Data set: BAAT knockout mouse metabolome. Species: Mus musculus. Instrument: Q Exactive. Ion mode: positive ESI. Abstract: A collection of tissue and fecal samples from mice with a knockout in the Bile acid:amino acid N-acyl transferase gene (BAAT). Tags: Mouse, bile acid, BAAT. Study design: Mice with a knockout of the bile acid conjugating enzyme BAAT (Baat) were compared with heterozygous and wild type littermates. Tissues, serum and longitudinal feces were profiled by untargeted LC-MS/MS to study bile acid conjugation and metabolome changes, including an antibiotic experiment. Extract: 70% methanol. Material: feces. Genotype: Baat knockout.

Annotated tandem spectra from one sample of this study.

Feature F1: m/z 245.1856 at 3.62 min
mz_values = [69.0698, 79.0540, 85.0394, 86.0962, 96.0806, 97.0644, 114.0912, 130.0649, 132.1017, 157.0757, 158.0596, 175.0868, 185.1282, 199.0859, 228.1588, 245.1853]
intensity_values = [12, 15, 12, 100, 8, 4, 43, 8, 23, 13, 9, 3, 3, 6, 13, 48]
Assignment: Ion C12H25N2O3+, likely [M+H]+ of C12H24N2O3; structure open.
Assigned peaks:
- 69.0698: C5H9+
- 79.0540: C6H7+
- 85.0394: C3H5N2O+
- 86.0962: C5H12N+
- 96.0806: C6H10N+
- 97.0644: C6H9O+
- 114.0912: C6H12NO+
- 130.0649: C9H8N+
- 132.1017: C6H14NO2+
- 228.1588: C12H22NO3+ (NH3 lost)
- 245.1853: C12H25N2O3+ (precursor)
Chance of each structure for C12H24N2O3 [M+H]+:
- 2-(6-aminohexanoylamino)-3-methylpentanoic acid, CCC(C)C(NC(=O)CCCCCN)C(=O)O: 0.15
- 2-(6-aminohexanoylamino)-4-methylpentanoic acid, CC(C)CC(NC(=O)CCCCCN)C(=O)O: 0.11
- Leucylleucine, CC(C)CC(N)C(=O)NC(CC(C)C)C(=O)O: 0.03
- something else: 0.71

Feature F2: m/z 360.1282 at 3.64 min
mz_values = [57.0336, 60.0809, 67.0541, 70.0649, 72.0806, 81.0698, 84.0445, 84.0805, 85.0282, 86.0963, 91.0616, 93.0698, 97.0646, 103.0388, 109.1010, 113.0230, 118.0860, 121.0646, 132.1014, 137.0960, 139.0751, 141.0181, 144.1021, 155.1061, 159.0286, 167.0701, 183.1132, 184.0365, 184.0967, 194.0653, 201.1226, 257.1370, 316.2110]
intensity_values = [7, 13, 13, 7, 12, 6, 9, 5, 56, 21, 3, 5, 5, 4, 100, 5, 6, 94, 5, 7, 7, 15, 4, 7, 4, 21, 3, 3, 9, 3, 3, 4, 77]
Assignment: Composition C15H22NO9+; not identified further.
Assigned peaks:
- 57.0336: C3H5O+
- 67.0541: C5H7+
- 81.0698: C6H9+
- 85.0282: C4H5O2+
- 93.0698: C7H9+
- 97.0646: C6H9O+
- 103.0388: C4H7O3+
- 109.1010: C8H13+
- 113.0230: C5H5O3+
- 121.0646: C8H9O+
- 137.0960: C9H13O+
- 139.0751: C8H11O2+
- 141.0181: C6H5O4+
- 155.1061: C9H15O2+
- 167.0701: C9H11O3+
- 184.0967: C9H14NO3+
- 257.1370: C13H21O5+

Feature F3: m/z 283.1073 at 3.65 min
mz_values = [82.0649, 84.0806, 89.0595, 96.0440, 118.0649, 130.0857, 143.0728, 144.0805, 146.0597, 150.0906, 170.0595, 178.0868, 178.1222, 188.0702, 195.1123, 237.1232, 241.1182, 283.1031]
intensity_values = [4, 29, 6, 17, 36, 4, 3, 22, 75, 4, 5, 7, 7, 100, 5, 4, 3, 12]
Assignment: Composition C16H15N2O3+; not identified further.
Assigned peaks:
- 82.0649: C5H8N+
- 96.0440: C5H6NO+
- 118.0649: C8H8N+
- 144.0805: C10H10N+
- 146.0597: C9H8NO+
- 170.0595: C11H8NO+
- 178.0868: C10H12NO2+
- 188.0702: C11H10NO2+ (C5H5NO lost)
Chance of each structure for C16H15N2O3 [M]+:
- O=C(O)C(Cc1c[nH]c2ccccc12)[n+]1cccc(O)c1 (in silico): 0.23
- something else: 0.77

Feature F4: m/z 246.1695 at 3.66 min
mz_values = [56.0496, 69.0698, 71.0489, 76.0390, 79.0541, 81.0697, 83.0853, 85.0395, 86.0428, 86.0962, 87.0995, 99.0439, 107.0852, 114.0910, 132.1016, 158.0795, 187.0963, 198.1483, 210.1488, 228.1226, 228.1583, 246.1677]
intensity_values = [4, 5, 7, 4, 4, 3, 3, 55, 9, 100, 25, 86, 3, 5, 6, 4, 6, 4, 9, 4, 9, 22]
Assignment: Composition C12H24NO4+; not identified further.
Assigned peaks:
- 69.0698: C5H9+
- 71.0489: C4H7O+
- 79.0541: C6H7+
- 86.0962: C5H12N+
- 99.0439: C5H7O2+
- 114.0910: C6H12NO+
- 132.1016: C6H14NO2+
- 187.0963: C9H15O4+ (C3H9N lost)
- 210.1488: C12H20NO2+ (2 H2O lost)
- 228.1583: C12H22NO3+ (H2O lost)
- 246.1677: C12H24NO4+ (precursor)

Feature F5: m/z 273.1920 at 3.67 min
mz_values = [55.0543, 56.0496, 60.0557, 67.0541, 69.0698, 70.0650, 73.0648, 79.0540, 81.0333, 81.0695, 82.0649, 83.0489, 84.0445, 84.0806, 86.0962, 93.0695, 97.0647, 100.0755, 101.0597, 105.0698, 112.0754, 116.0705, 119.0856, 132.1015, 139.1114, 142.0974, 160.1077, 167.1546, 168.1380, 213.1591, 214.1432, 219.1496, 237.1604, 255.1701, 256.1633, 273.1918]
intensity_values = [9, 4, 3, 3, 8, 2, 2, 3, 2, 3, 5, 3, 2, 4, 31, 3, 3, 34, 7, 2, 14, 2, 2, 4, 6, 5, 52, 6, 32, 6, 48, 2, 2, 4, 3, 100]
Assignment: Ion C12H25N4O3+, likely [M+H]+ of C12H24N4O3; structure open.
Assigned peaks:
- 55.0543: C4H7+
- 56.0496: C3H6N+
- 67.0541: C5H7+
- 69.0698: C5H9+
- 70.0650: C4H8N+
- 73.0648: C4H9O+
- 79.0540: C6H7+
- 81.0695: C6H9+
- 82.0649: C5H8N+
- 83.0489: C5H7O+
- 84.0806: C5H10N+
- 86.0962: C5H12N+
- 93.0695: C7H9+
- 97.0647: C6H9O+
- 100.0755: C5H10NO+
- 101.0597: C5H9O2+
- 112.0754: C6H10NO+
- 116.0705: C5H10NO2+
- 132.1015: C6H14NO2+
- 139.1114: C9H15O+
- 142.0974: C6H12N3O+
- 160.1077: C6H14N3O2+
- 167.1546: C10H19N2+
- 168.1380: C10H18NO+
- 213.1591: C11H21N2O2+ (CH4N2O lost)
- 214.1432: C11H20NO3+ (CH5N3 lost)
- 273.1918: C12H25N4O3+ (precursor)
Chance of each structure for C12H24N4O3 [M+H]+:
- CCC(C)C(NC(=O)CCCCNC(=N)N)C(=O)O (in silico): 0.18
- CC(C)CC(NC(=O)CCCCNC(=N)N)C(=O)O (in silico): 0.04
- something else: 0.78

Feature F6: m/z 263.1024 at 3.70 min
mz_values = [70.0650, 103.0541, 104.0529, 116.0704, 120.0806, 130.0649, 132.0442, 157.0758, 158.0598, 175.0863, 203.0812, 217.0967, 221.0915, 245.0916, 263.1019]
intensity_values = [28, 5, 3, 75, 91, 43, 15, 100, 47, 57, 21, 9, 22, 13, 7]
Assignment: Ion C13H15N2O4+, likely [M+H]+ of C13H14N2O4; structure open.
Assigned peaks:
- 70.0650: C4H8N+
- 103.0541: C8H7+
- 116.0704: C5H10NO2+
- 120.0806: C8H10N+
- 130.0649: C9H8N+
- 132.0442: C8H6NO+
- 157.0758: C10H9N2+
- 158.0598: C10H8NO+
- 175.0863: C10H11N2O+ (C3H4O3 lost)
- 203.0812: C11H11N2O2+ (C2H4O2 lost)
- 217.0967: C12H13N2O2+ (CH2O2 lost)
- 221.0915: C11H13N2O3+ (C2H2O lost)
- 245.0916: C13H13N2O3+ (H2O lost)
- 263.1019: C13H15N2O4+ (precursor)
Chance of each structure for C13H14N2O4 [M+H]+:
- CC(=O)N1C(C(=O)O)CC2(O)c3ccccc3NC12: 0.16
- something else: 0.84

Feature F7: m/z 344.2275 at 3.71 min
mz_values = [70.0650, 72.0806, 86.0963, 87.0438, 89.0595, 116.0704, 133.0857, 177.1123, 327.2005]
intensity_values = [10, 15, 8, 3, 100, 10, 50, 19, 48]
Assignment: [M+NH4]+ of C14H30O8: heptaethylene glycol, OCCOCCOCCOCCOCCOCCOCCO.
Assigned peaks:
- 89.0595: C4H9O2+
- 133.0857: C6H13O3+
- 177.1123: C8H17O4+
- 327.2005: C14H31O8+ (NH3 lost)
Chance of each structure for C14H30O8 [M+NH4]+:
- heptaethylene glycol, OCCOCCOCCOCCOCCOCCOCCO: 0.93
- something else: 0.07

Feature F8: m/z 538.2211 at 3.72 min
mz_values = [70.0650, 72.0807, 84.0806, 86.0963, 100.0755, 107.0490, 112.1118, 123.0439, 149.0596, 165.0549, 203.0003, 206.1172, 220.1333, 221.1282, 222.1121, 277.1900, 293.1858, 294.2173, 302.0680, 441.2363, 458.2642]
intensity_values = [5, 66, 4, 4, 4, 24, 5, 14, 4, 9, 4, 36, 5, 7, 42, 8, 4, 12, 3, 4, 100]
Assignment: Ion C25H36N3O8S+, likely [M+H]+ of C25H35N3O8S; structure open.
Assigned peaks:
- 70.0650: C4H8N+
- 72.0807: C4H10N+
- 84.0806: C5H10N+
- 107.0490: C7H7O+
- 112.1118: C7H14N+
- 123.0439: C7H7O2+
- 149.0596: C9H9O2+
- 165.0549: C9H9O3+
- 203.0003: C7H7O5S+
- 206.1172: C12H16NO2+
- 220.1333: C13H18NO2+
- 221.1282: C12H17N2O2+
- 222.1121: C12H16NO3+
- 277.1900: C16H25N2O2+
- 293.1858: C16H25N2O3+
- 294.2173: C16H28N3O2+
- 441.2363: C25H33N2O5+ (H3NO3S lost)
- 458.2642: C25H36N3O5+ (SO3 lost)
